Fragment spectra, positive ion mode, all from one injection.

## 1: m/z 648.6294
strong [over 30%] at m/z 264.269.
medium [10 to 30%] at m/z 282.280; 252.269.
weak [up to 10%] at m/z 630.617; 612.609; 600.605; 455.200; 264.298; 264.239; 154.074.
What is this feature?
Lipid: Cer 18:1;O2/24:1 (C42H81NO3, [M+H]+). Eluted at 13.0 min. CE 25.
Peak assignments: m/z 282.280 C18H36NO+

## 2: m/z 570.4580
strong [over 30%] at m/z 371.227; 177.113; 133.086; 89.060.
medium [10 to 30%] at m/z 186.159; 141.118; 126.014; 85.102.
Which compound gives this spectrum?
C29H64NO9+; most likely C29H60O9 as [M+NH4]+. No structure assigned. Class: Organooxygen compounds. Eluted at 13.2 min. CE 25.
Ranked candidates for C29H60O9 [M+NH4]+: CCCCCCCCCCCC(C)OCCOCCOCCOCCOCCOCCOCCOCCO 26%; CCCCCCCCCCCCCOCCOCCOCCOCCOCCOCCOCCOCCO 14%; CCCCCCCCCCC(CC)OCCOCCOCCOCCOCCOCCOCCOCCO (in silico) 4%; CCCCCCC(CCCCCC)OCCOCCOCCOCCOCCOCCOCCOCCO (in silico) 3%; not listed 53%
Peak assignments: m/z 85.102 C6H13+; m/z 89.060 C4H9O2+; m/z 133.086 C6H13O3+; m/z 177.113 C8H17O4+

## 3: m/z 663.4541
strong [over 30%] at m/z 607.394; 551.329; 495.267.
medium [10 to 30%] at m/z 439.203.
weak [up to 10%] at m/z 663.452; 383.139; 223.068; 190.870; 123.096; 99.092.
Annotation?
[M+H]+, C42H63O4P, CC(C)(C)c1ccc(OP(=O)(Oc2ccc(C(C)(C)C)cc2C(C)(C)C)Oc2ccc(C(C)(C)C)cc2C(C)(C)C)c(C(C)(C)C)c1, Tris(2,4-di-tert-butylphenyl)phosphate [level 2] Stereochemistry is not determined. Belongs to Organic acids and derivatives / Organic phosphoric acids and derivatives. Eluted at 12.9 min. CE 25.
Peak assignments: m/z 495.267 C30H40O4P+; m/z 607.394 C38H56O4P+ (loss of C4H8); m/z 663.452 precursor

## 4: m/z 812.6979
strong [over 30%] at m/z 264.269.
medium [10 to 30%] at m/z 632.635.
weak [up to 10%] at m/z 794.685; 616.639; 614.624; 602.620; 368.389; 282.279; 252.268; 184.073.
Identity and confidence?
Level 3: HexCer 18:1;O2/24:0 | C48H93NO8 | [M+H]+. Eluted at 13.1 min. CE 25.

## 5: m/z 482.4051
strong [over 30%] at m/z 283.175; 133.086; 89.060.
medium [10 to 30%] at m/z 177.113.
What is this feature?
C25H56NO7+; most likely C25H52O7 as [M+NH4]+. No structure assigned. Class: Organooxygen compounds. Eluted at 13.1 min. CE 25.
Ranked candidates for C25H52O7 [M+NH4]+: CCCCCCCCCCCCCOCCOCCOCCOCCOCCOCCO 28%; CCCCCCCCCCCC(C)OCCOCCOCCOCCOCCOCCO (in silico) 6%; not listed 66%

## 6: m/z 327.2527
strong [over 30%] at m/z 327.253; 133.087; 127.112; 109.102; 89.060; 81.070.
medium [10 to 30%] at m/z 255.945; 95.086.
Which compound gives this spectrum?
The ion is C19H35O4+. Eluted at 13.2 min. CE 25.
Peak assignments: m/z 81.070 C6H9+; m/z 95.086 C7H11+; m/z 109.102 C8H13+; m/z 127.112 C8H15O+; m/z 327.253 precursor

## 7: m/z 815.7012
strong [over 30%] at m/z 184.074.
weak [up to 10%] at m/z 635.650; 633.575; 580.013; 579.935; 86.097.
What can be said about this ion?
Lipid: SM 42:1;O2 (C47H95N2O6P, [M+H]+). Eluted at 13.3 min. CE 25.
Peak assignments: m/z 184.074 C5H15NO4P+

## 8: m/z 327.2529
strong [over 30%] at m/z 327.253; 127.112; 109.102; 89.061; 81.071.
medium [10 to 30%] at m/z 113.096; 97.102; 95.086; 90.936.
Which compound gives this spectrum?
The ion is C19H35O4+. Eluted at 13.1 min. CE 25.
Peak assignments: m/z 81.071 C6H9+; m/z 95.086 C7H11+; m/z 97.102 C7H13+; m/z 109.102 C8H13+; m/z 113.096 C7H13O+; m/z 127.112 C8H15O+; m/z 327.253 precursor

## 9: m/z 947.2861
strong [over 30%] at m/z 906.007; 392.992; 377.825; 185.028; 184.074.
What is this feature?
Unassigned. Eluted at 13.2 min. CE 25.

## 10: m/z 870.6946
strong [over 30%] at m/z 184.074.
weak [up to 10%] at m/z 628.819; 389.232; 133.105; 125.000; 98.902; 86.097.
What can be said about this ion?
Level 3: PC 42:2 | C50H96NO8P | [M+H]+. Eluted at 13.0 min. CE 25.
Peak assignments: m/z 86.097 C5H12N+; m/z 184.074 C5H15NO4P+

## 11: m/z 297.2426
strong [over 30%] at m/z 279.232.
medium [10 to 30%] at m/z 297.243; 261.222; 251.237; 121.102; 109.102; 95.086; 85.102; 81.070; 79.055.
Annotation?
The ion is C18H33O3+. Eluted at 13.5 min. CE 25.
Peak assignments: m/z 79.055 C6H7+; m/z 81.070 C6H9+; m/z 85.102 C6H13+; m/z 95.086 C7H11+; m/z 109.102 C8H13+; m/z 121.102 C9H13+; m/z 261.222 C18H29O+ (loss of 2 H2O); m/z 279.232 C18H31O2+ (loss of H2O); m/z 297.243 precursor

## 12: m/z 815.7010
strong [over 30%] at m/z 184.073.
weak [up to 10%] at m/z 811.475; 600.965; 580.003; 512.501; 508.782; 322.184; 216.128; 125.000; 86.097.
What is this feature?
Lipid: SM 42:1;O2 (C47H95N2O6P, [M+H]+). Eluted at 13.2 min. CE 25.
Peak assignments: m/z 86.097 C5H12N+; m/z 184.073 C5H15NO4P+

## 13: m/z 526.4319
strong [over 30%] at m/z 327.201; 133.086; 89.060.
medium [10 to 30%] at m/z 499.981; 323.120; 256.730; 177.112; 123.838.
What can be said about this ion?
C27H60NO8+; most likely C27H56O8 as [M+NH4]+. No structure assigned. Class: Organooxygen compounds. Eluted at 13.2 min. CE 25.
Ranked candidates for C27H56O8 [M+NH4]+: CCCCCCCCCCCCCOCCOCCOCCOCCOCCOCCOCCO 19%; CCCCCCCCCCCC(C)OCCOCCOCCOCCOCCOCCOCCO (in silico) 10%; not listed 71%

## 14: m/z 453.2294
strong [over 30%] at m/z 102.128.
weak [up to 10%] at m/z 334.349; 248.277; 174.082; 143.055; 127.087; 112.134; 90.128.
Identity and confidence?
Not annotated. Eluted at 12.9 min. CE 25.

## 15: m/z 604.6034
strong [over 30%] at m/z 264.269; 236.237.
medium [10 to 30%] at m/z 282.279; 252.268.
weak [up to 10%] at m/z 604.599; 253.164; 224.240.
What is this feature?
Fragments are those of a ceramide. Mass fits Cer 40:1;O2, C40H79NO3, as [M+H-H2O]+. Eluted at 13.1 min. CE 25.
Peak assignments: m/z 236.237 C16H30N+; m/z 604.599 precursor

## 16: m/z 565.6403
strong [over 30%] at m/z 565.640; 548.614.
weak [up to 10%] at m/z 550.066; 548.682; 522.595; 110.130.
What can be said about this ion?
The ion is C38H81N2+. Class: Organonitrogen compounds. Eluted at 13.4 min. CE 25.
Peak assignments: m/z 548.614 C38H78N+ (loss of NH3); m/z 565.640 precursor

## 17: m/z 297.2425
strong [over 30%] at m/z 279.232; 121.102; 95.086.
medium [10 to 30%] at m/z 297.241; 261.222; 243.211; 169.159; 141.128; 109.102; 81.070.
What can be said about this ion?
The ion is C18H33O3+. Eluted at 13.2 min. CE 25.
Peak assignments: m/z 81.070 C6H9+; m/z 95.086 C7H11+; m/z 109.102 C8H13+; m/z 121.102 C9H13+; m/z 141.128 C9H17O+; m/z 169.159 C11H21O+; m/z 261.222 C18H29O+ (loss of 2 H2O); m/z 279.232 C18H31O2+ (loss of H2O); m/z 297.241 precursor

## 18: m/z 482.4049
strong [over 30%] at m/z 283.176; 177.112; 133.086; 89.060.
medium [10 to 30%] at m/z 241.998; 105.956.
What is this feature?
C25H56NO7+; most likely C25H52O7 as [M+NH4]+. No structure assigned. Class: Organooxygen compounds. Eluted at 13.2 min. CE 25.
Ranked candidates for C25H52O7 [M+NH4]+: CCCCCCCCCCCCCOCCOCCOCCOCCOCCOCCO 28%; CCCCCCCCCCCC(C)OCCOCCOCCOCCOCCOCCO (in silico) 6%; not listed 66%
Peak assignments: m/z 283.176 C12H27O7+

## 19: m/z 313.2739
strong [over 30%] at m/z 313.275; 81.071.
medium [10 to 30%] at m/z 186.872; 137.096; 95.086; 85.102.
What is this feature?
The ion is C19H37O3+. Eluted at 12.9 min. CE 25.
Peak assignments: m/z 81.071 C6H9+; m/z 85.102 C6H13+; m/z 95.086 C7H11+; m/z 137.096 C9H13O+; m/z 313.275 precursor

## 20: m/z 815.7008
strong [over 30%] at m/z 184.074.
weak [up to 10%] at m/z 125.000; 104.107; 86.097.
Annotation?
[M+H]+ of SM 42:1;O2, C47H95N2O6P. Eluted at 13.0 min. CE 25.
Peak assignments: m/z 184.074 C5H15NO4P+

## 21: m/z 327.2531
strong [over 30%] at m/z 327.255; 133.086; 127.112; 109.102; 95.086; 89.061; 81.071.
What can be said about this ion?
The ion is C19H35O4+. Eluted at 13.0 min. CE 25.
Peak assignments: m/z 81.071 C6H9+; m/z 95.086 C7H11+; m/z 109.102 C8H13+; m/z 127.112 C8H15O+; m/z 327.255 precursor

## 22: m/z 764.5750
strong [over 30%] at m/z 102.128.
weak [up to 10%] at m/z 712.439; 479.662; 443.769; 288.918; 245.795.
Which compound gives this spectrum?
Unknown. Eluted at 13.0 min. CE 25.

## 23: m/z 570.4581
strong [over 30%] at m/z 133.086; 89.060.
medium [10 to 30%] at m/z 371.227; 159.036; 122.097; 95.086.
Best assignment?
C29H64NO9+; most likely C29H60O9 as [M+NH4]+. No structure assigned. Class: Organooxygen compounds. Eluted at 13.3 min. CE 25.
Ranked candidates for C29H60O9 [M+NH4]+: CCCCCCCCCCCC(C)OCCOCCOCCOCCOCCOCCOCCOCCO 26%; CCCCCCCCCCCCCOCCOCCOCCOCCOCCOCCOCCOCCO 14%; CCCCCCCCCCC(CC)OCCOCCOCCOCCOCCOCCOCCOCCO (in silico) 4%; CCCCCCC(CCCCCC)OCCOCCOCCOCCOCCOCCOCCOCCO (in silico) 3%; not listed 53%
Peak assignments: m/z 89.060 C4H9O2+; m/z 95.086 C7H11+; m/z 133.086 C6H13O3+

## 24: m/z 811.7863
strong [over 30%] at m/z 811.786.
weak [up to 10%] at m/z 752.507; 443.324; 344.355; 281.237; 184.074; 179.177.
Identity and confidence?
No confident match or formula. Eluted at 13.4 min. CE 25.

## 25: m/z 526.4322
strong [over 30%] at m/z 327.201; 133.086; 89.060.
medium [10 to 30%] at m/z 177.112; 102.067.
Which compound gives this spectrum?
C27H60NO8+; most likely C27H56O8 as [M+NH4]+. No structure assigned. Class: Organooxygen compounds. Eluted at 13.1 min. CE 25.
Ranked candidates for C27H56O8 [M+NH4]+: CCCCCCCCCCCCCOCCOCCOCCOCCOCCOCCOCCO 19%; CCCCCCCCCCCC(C)OCCOCCOCCOCCOCCOCCOCCO (in silico) 10%; not listed 71%

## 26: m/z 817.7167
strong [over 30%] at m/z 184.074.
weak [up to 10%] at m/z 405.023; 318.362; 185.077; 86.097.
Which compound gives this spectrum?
Lipid: SM 42:0;O2 (C47H97N2O6P, [M+H]+). Eluted at 13.3 min. CE 25.
Peak assignments: m/z 86.097 C5H12N+; m/z 184.074 C5H15NO4P+

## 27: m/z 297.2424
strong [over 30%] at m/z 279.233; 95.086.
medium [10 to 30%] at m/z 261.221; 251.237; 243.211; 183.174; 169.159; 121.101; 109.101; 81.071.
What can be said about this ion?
The ion is C18H33O3+. Eluted at 13.0 min. CE 25.
Peak assignments: m/z 81.071 C6H9+; m/z 95.086 C7H11+; m/z 109.101 C8H13+; m/z 121.101 C9H13+; m/z 169.159 C11H21O+; m/z 183.174 C12H23O+; m/z 279.233 C18H31O2+ (loss of H2O)

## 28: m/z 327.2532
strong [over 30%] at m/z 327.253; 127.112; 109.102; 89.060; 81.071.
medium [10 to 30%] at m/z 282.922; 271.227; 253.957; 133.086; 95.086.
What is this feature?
The ion is C19H35O4+. Eluted at 13.3 min. CE 25.
Peak assignments: m/z 81.071 C6H9+; m/z 95.086 C7H11+; m/z 109.102 C8H13+; m/z 127.112 C8H15O+; m/z 271.227 C16H31O3+ (loss of C3H4O); m/z 327.253 precursor

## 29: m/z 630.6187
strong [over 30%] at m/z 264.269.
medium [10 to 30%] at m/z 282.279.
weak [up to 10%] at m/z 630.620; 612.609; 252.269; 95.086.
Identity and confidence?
Cer 18:1;O2/24:1, C42H81NO3, [M+H-H2O]+; ceramide by its class-specific fragments. Double-bond positions are not determined. Eluted at 13.0 min. CE 25.

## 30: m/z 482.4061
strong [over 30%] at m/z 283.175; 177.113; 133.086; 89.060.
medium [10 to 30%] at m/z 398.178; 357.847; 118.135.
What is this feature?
C25H56NO7+; most likely C25H52O7 as [M+NH4]+. No structure assigned. Class: Organooxygen compounds. Eluted at 13.5 min. CE 25.
Ranked candidates for C25H52O7 [M+NH4]+: CCCCCCCCCCCCCOCCOCCOCCOCCOCCOCCO 28%; CCCCCCCCCCCC(C)OCCOCCOCCOCCOCCOCCO (in silico) 6%; not listed 66%

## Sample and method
Organism: Homo sapiens
Mass spectrometer: Thermo Q Exactive Orbitrap
Sample metadata: blank or medium control
Run details: method: positive ion mode; genotype: control shRNA (shNC); extract: methanol-chloroform lipid extraction; material: renal cancer cells; medium: DMEM with 10% fetal bovine serum; strain: RCC4
Study: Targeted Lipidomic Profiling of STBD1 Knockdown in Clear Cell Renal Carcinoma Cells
